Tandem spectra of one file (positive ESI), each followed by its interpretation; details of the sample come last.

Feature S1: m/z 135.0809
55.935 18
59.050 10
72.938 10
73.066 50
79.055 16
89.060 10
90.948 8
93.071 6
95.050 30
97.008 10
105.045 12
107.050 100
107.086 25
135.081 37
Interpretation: Assigned ions: 107.086 C8H11+, 107.050 C7H7O+, 95.050 C6H7O+. The ion is C9H11O+. (p = 1.00). tR 8.6 min.

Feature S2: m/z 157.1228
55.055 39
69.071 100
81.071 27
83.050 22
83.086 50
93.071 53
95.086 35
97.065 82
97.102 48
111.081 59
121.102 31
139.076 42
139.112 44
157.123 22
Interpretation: Assigned ions: 111.081 C7H11O+, 97.102 C7H13+, 97.065 C6H9O+, 93.071 C7H9+, 83.086 C6H11+, 69.071 C5H9+. C9H17O2+; most likely C9H16O2 as [M+H]+. No structure assigned. (p = 0.99). tR 8.6 min.

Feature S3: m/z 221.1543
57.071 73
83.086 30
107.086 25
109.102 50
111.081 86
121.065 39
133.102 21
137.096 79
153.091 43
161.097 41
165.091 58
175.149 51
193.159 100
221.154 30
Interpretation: Main product ions: 193.159 C13H21O+, 137.096 C9H13O+, 111.081 C7H11O+. The ion is C14H21O2+. (p = 1.00). tR 8.6 min.

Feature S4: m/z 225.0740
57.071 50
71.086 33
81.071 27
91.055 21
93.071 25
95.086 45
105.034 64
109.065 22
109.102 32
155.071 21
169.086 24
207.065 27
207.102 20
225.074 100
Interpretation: Fragment formulas: 105.034 C7H5O+, 95.086 C7H11+, 93.071 C7H9+, 81.071 C6H9+, 71.086 C5H11+, 57.071 C4H9+. C9H14NaO5+; most likely C9H14O5 as [M+Na]+. No structure assigned. (p = 0.94). tR 8.6 min.

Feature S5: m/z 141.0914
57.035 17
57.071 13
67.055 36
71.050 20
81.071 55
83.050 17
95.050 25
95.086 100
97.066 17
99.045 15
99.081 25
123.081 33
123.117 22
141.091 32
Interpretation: Assigned ions: 95.086 C7H11+, 81.071 C6H9+, 67.055 C5H7+. The ion is C8H13O2+. (p = 1.00). tR 8.7 min.

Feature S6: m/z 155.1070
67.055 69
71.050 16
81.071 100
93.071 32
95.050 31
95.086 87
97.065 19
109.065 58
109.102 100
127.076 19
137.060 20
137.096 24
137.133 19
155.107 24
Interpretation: Peaks explained: 109.102 C8H13+, 95.086 C7H11+, 81.071 C6H9+. The ion is C9H15O2+. (p = 0.99). tR 8.7 min.

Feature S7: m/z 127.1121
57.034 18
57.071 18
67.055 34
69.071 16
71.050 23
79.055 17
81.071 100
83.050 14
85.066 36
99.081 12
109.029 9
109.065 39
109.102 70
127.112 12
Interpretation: Peaks explained: 109.102 C8H13+, 85.066 C5H9O+, 81.071 C6H9+, 67.055 C5H7+. C8H15O+; most likely C8H14O as [M+H]+. No structure assigned. (p = 0.94). tR 8.7 min.

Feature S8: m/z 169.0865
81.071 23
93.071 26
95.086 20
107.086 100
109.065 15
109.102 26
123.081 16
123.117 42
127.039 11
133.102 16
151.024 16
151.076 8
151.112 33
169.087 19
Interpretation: Main product ions: 107.086 C8H11+, 95.086 C7H11+, 93.071 C7H9+, 81.071 C6H9+. C9H13O3+; most likely C9H12O3 as [M+H]+. No structure assigned. (p = 0.91). tR 8.7 min.

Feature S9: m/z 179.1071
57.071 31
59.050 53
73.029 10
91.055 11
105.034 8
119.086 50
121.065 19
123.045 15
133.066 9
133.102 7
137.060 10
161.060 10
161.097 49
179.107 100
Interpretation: Fragment formulas: 161.097 C11H13O+, 119.086 C9H11+, 59.050 C3H7O+. The ion is C11H15O2+. (p = 1.00). tR 8.7 min.

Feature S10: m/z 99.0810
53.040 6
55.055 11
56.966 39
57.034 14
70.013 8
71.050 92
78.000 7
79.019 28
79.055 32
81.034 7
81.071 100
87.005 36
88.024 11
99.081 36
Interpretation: Peaks explained: 81.071 C6H9+, 71.050 C4H7O+, 57.034 C3H5O+. The ion is C6H11O+. (p = 0.92). tR 8.7 min.

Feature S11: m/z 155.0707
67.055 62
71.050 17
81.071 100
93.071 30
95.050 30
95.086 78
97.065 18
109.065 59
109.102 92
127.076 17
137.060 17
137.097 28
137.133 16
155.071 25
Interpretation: Fragments: 109.065 C7H9O+, 81.071 C6H9+, 67.055 C5H7+. The ion is C8H11O3+. (p = 1.00). tR 8.7 min.

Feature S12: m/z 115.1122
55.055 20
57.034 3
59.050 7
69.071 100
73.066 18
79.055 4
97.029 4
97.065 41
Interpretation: C7H15O+; most likely C7H14O as [M+H]+. No structure assigned. Class: Organooxygen compounds. (p = 0.94). tR 8.7 min.

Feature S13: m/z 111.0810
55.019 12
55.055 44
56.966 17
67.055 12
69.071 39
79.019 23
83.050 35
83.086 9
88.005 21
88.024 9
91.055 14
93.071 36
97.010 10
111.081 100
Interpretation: Main product ions: 93.071 C7H9+, 83.050 C5H7O+, 69.071 C5H9+, 67.055 C5H7+, 55.055 C4H7+, 55.019 C3H3O+. The ion is C7H11O+. (p = 0.99). tR 8.7 min.

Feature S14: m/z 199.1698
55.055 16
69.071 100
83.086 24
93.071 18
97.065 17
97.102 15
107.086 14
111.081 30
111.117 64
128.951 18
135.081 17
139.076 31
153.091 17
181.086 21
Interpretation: Assigned ions: 111.117 C8H15+, 111.081 C7H11O+, 97.065 C6H9O+, 93.071 C7H9+, 83.086 C6H11+, 69.071 C5H9+. The ion is C12H23O2+. (p = 1.00). tR 8.7 min.
Ranked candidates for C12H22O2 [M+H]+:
25% 5-Dodecanolide, CCCCCCCC1CCCC(=O)O1
4% 5,5-dibutyloxolan-2-one, CCCCC1(CCCC)CCC(=O)O1
71% something else

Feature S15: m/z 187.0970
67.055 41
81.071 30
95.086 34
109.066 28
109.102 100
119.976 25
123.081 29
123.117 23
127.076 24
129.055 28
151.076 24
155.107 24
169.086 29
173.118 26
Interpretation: Main product ions: 109.102 C8H13+, 95.086 C7H11+, 81.071 C6H9+, 67.055 C5H7+. The ion is C9H15O4+. (p = 0.99). tR 8.7 min.

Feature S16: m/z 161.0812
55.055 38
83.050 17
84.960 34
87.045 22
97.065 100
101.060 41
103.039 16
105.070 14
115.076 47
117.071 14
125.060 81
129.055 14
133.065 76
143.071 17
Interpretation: Assigned ions: 125.060 C7H9O2+, 115.076 C6H11O2+, 97.065 C6H9O+. C7H13O4+; most likely C7H12O4 as [M+H]+. No structure assigned. (p = 0.93). tR 8.8 min.

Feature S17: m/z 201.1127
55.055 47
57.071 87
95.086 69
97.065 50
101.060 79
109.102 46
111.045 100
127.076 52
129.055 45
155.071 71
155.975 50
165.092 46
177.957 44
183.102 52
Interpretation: Not annotated. tR 8.8 min.

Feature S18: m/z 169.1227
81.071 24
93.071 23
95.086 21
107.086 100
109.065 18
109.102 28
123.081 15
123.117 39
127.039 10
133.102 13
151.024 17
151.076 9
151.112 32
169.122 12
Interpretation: Peaks explained: 151.112 C10H15O+, 123.117 C9H15+, 107.086 C8H11+. The ion is C10H17O2+. (p = 1.00). tR 8.8 min.

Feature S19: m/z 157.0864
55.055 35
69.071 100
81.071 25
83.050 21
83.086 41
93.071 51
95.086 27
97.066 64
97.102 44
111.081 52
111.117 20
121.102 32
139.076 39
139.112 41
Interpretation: Fragments: 111.081 C7H11O+, 97.066 C6H9O+, 69.071 C5H9+. The ion is C8H13O3+. (p = 0.98). tR 8.8 min.

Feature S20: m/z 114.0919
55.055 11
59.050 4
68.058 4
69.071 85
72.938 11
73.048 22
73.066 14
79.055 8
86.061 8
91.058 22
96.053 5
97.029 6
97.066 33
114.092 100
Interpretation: Fragments: 97.066 C6H9O+, 73.066 C4H9O+, 69.071 C5H9+. The ion is C6H12NO+. (p = 1.00). tR 8.8 min.

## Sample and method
Source given for the study: C57BL/6
Acquired on: Q-Exactive
Study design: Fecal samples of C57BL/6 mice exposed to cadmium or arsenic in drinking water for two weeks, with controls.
Method: nanoLC Q-Exactive positive DDA
Title: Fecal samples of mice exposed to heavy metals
